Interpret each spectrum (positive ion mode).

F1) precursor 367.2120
Big peaks, over 50%: 85.065 [C5H9O+] / 99.044 [C5H7O2+] / 109.065 [C7H9O+] / 123.080 / 167.107 / 183.102 [C10H15O3+] | Mid-size peaks, 10 to 50%: 93.070 [C7H9+] / 95.049 [C6H7O+] / 95.086 [C7H11+] / 97.065 [C6H9O+] / 105.070 [C8H9+] / 107.086 [C8H11+] / 111.080 [C7H11O+] / 119.086 [C9H11+] / 121.101 / 125.060 / 125.096 / 133.101 / 135.080 / 139.075 / 145.101 / 149.096 / 151.075 [C9H11O2+] / 153.091 / 165.091 / 175.112 [C12H15O+] / 331.191 [C20H27O4+] / 349.202 [C20H29O5+]
Annotation?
The ion is C20H31O6+. Eluted at 454 s.

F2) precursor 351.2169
Big peaks, over 50%: 85.065 [C5H9O+] / 99.044 [C5H7O2+] / 107.086 [C8H11+] / 109.065 [C7H9O+] / 123.080 / 149.096 / 205.122 [C13H17O2+] / 315.196 [C20H27O3+] / 333.207 [C20H29O4+] | Mid-size peaks, 10 to 50%: 93.070 [C7H9+] / 95.049 [C6H7O+] / 95.086 [C7H11+] / 105.070 [C8H9+] / 111.080 [C7H11O+] / 119.086 [C9H11+] / 121.101 / 125.096 / 127.075 / 133.101 / 135.080 / 145.101 / 151.112 / 159.117 [C12H15+] / 165.091 / 167.107 / 183.102 [C10H15O3+] / 297.186 [C20H25O2+] / 351.217 [C20H31O5+ (precursor)]
Annotation?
The ion is C20H31O5+. Eluted at 457 s.

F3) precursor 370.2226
Big peaks, over 50%: 99.044 [C5H7O2+] / 151.075 [C9H11O2+] / 169.086 [C9H13O3+] / 209.117 [C12H17O3+] / 317.175 [C19H25O4+] / 335.185 [C19H27O5+] | Mid-size peaks, 10 to 50%: 93.070 [C7H9+] / 95.086 [C7H11+] / 107.085 [C8H11+] / 109.065 [C7H9O+] / 119.086 [C9H11+] / 123.080 / 125.060 / 133.101 / 135.080 / 151.112 / 153.091 / 155.070 [C8H11O3+] / 167.107 / 179.107 [C11H15O2+] / 183.065 [C9H11O4+] / 183.102 [C10H15O3+] / 235.133 [C14H19O3+] / 251.164 [C15H23O3+] / 299.164 [C19H23O3+] / 317.212 / 335.222 / 353.196 [C19H29O6+]
Identity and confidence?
Ion C19H32NO6+, likely [M+NH4]+ of C19H28O6; structure open. Eluted at 457 s.

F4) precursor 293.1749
Big peaks, over 50%: 81.070 [C6H9+] / 99.044 [C5H7O2+] / 107.086 [C8H11+] / 109.065 [C7H9O+] / 123.080 / 137.096 / 165.091 / 175.112 [C12H15O+] / 183.102 [C10H15O3+] / 275.165 [C17H23O3+] / 275.201 / 293.174 [C17H25O4+ (precursor)] | Mid-size peaks, 10 to 50%: 85.065 [C5H9O+] / 93.070 [C7H9+] / 95.049 [C6H7O+] / 95.086 [C7H11+] / 111.080 [C7H11O+] / 119.086 [C9H11+] / 121.101 / 127.075 / 133.101 / 135.080 / 147.117 [C11H15+] / 149.096 / 151.112 / 189.127 [C13H17O+] / 217.123 [C14H17O2+] / 257.154 [C17H21O2+]
What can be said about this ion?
The ion is C17H25O4+. Eluted at 453 s.

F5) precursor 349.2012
Big peaks, over 50%: 85.065 [C5H9O+] / 99.044 [C5H7O2+] / 109.065 [C7H9O+] / 123.080 / 149.096 / 165.091 / 183.102 [C10H15O3+] / 221.117 [C13H17O3+] / 313.180 [C20H25O3+] / 331.190 [C20H27O4+] / 349.200 [C20H29O5+ (precursor)] | Mid-size peaks, 10 to 50%: 93.070 [C7H9+] / 95.049 [C6H7O+] / 95.086 [C7H11+] / 105.070 [C8H9+] / 107.086 [C8H11+] / 111.080 [C7H11O+] / 119.086 [C9H11+] / 121.065 / 121.101 / 125.060 / 125.096 / 133.101 / 135.081 / 145.101 / 161.096 [C11H13O+] / 167.107 / 175.112 [C12H15O+]
What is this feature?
The ion is C20H29O5+. Eluted at 455 s.

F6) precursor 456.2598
Big peaks, over 50%: 95.049 [C6H7O+] / 99.044 [C5H7O2+] / 109.065 [C7H9O+] / 165.091 / 183.102 [C10H15O3+] | Mid-size peaks, 10 to 50%: 85.065 [C5H9O+] / 93.070 [C7H9+] / 95.085 [C7H11+] / 107.086 [C8H11+] / 111.080 [C7H11O+] / 119.086 [C9H11+] / 123.080 / 125.060 / 127.075 / 133.101 / 135.080 / 139.075 / 149.096 / 151.075 [C9H11O2+] / 153.091 / 167.107 / 195.102 [C11H15O3+] / 209.117 [C12H17O3+] / 221.117 [C13H17O3+] / 239.127 / 267.159 [C15H23O4+] / 403.211 [C23H31O6+] / 421.222 [C23H33O7+]
Which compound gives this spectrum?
The ion is C23H38NO8+. Eluted at 455 s.

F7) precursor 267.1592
Big peaks, over 50%: 99.044 [C5H7O2+] / 121.101 / 183.102 [C10H15O3+] / 189.127 [C13H17O+] / 191.107 [C12H15O2+] / 200.156 / 209.117 [C12H17O3+] / 231.138 [C15H19O2+] / 249.130 / 249.148 [C15H21O3+] | Mid-size peaks, 10 to 50%: 85.065 [C5H9O+] / 93.070 [C7H9+] / 95.049 [C6H7O+] / 95.086 [C7H11+] / 107.086 [C8H11+] / 109.065 [C7H9O+] / 111.080 [C7H11O+] / 123.080 / 125.060 / 145.101 / 149.096 / 165.091 / 167.107 / 171.117 [C13H15+] / 173.096 [C12H13O+] / 177.073 / 193.068 / 207.083
Identity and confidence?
The ion is C15H23O4+. Co-elutes with F6, which gives this ion as a fragment: possibly formed in the source. Eluted at 456 s.

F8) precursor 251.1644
Big peaks, over 50%: 93.070 [C7H9+] / 99.044 [C5H7O2+] / 109.065 [C7H9O+] / 123.080 / 133.101 / 175.112 [C12H15O+] / 215.143 [C15H19O+] / 233.154 [C15H21O2+] / 251.164 [C15H23O3+ (precursor)] | Mid-size peaks, 10 to 50%: 81.070 [C6H9+] / 85.065 [C5H9O+] / 95.086 [C7H11+] / 105.070 [C8H9+] / 107.086 [C8H11+] / 111.080 [C7H11O+] / 119.086 [C9H11+] / 125.096 / 135.080 / 145.101 / 147.117 [C11H15+] / 151.112 / 157.101 [C12H13+] / 163.112 [C11H15O+] / 173.096 [C12H13O+] / 173.133 [C13H17+] / 191.107 [C12H15O2+] / 191.143 [C13H19O+] / 233.118
Annotation?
The ion is C15H23O3+. Eluted at 454 s.

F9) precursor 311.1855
Big peaks, over 50%: 95.086 [C7H11+] / 99.044 [C5H7O2+] / 109.065 [C7H9O+] / 123.080 / 125.096 / 167.107 / 183.102 [C10H15O3+] / 275.164 [C17H23O3+] | Mid-size peaks, 10 to 50%: 81.070 [C6H9+] / 85.065 [C5H9O+] / 93.070 [C7H9+] / 95.049 [C6H7O+] / 107.086 [C8H11+] / 111.080 [C7H11O+] / 119.086 [C9H11+] / 121.101 / 133.101 / 135.080 / 137.096 / 147.117 [C11H15+] / 149.096 / 151.112 / 153.091 / 165.091 / 175.112 [C12H15O+] / 199.112 [C14H15O+] / 257.154 [C17H21O2+] / 293.175 [C17H25O4+]
Which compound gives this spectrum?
The ion is C17H27O5+. Eluted at 456 s.

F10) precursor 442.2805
Big peaks, over 50%: 183.102 [C10H15O3+] / 225.149 [C13H21O3+] | Mid-size peaks, 10 to 50%: 85.065 [C5H9O+] / 93.070 [C7H9+] / 95.049 [C6H7O+] / 95.086 [C7H11+] / 97.065 [C6H9O+] / 99.044 [C5H7O2+] / 107.086 [C8H11+] / 109.065 [C7H9O+] / 119.086 [C9H11+] / 121.101 / 123.080 / 125.060 / 125.096 / 127.075 / 135.080 / 139.075 / 149.096 / 151.075 [C9H11O2+] / 153.091 / 165.091 / 167.107 / 207.102 [C12H15O3+] / 207.138 [C13H19O2+] / 389.232 [C23H33O5+] / 407.204 / 407.244 [C23H35O6+]
What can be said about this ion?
Ion C23H40NO7+, likely [M+NH4]+ of C23H36O7; structure open. Eluted at 452 s.

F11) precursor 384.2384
Big peaks, over 50%: 99.044 [C5H7O2+] / 183.102 [C10H15O3+] / 331.190 [C20H27O4+] / 349.201 [C20H29O5+] | Mid-size peaks, 10 to 50%: 85.065 [C5H9O+] / 93.070 [C7H9+] / 95.049 [C6H7O+] / 95.086 [C7H11+] / 107.086 [C8H11+] / 109.065 [C7H9O+] / 111.080 [C7H11O+] / 121.101 / 123.080 / 125.060 / 127.075 / 135.080 / 139.075 / 149.096 / 153.091 / 165.091 / 167.107 / 175.112 [C12H15O+] / 209.117 [C12H17O3+] / 221.117 [C13H17O3+] / 249.148 [C15H21O3+] / 267.159 [C15H23O4+] / 313.180 [C20H25O3+] / 367.212 [C20H31O6+]
What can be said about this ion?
Ion C20H34NO6+, likely [M+NH4]+ of C20H30O6; structure open. Eluted at 453 s.

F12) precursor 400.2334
Big peaks, over 50%: 99.044 [C5H7O2+] / 183.102 [C10H15O3+] / 209.117 [C12H17O3+] | Mid-size peaks, 10 to 50%: 85.065 [C5H9O+] / 93.070 [C7H9+] / 95.049 [C6H7O+] / 95.086 [C7H11+] / 107.086 [C8H11+] / 109.065 [C7H9O+] / 111.080 [C7H11O+] / 121.101 / 123.080 / 125.060 / 127.075 / 135.080 / 139.075 / 149.096 / 151.076 [C9H11O2+] / 151.112 / 153.091 / 165.091 / 167.107 / 205.122 [C13H17O2+] / 333.207 / 347.185 [C20H27O5+] / 347.223 / 365.195 [C20H29O6+] / 365.234
What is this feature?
Ion C20H34NO7+, likely [M+NH4]+ of C20H30O7; structure open. Eluted at 455 s.

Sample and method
Source given for the study: environmental samples
Mass spectrometer: Q Exactive
Preparation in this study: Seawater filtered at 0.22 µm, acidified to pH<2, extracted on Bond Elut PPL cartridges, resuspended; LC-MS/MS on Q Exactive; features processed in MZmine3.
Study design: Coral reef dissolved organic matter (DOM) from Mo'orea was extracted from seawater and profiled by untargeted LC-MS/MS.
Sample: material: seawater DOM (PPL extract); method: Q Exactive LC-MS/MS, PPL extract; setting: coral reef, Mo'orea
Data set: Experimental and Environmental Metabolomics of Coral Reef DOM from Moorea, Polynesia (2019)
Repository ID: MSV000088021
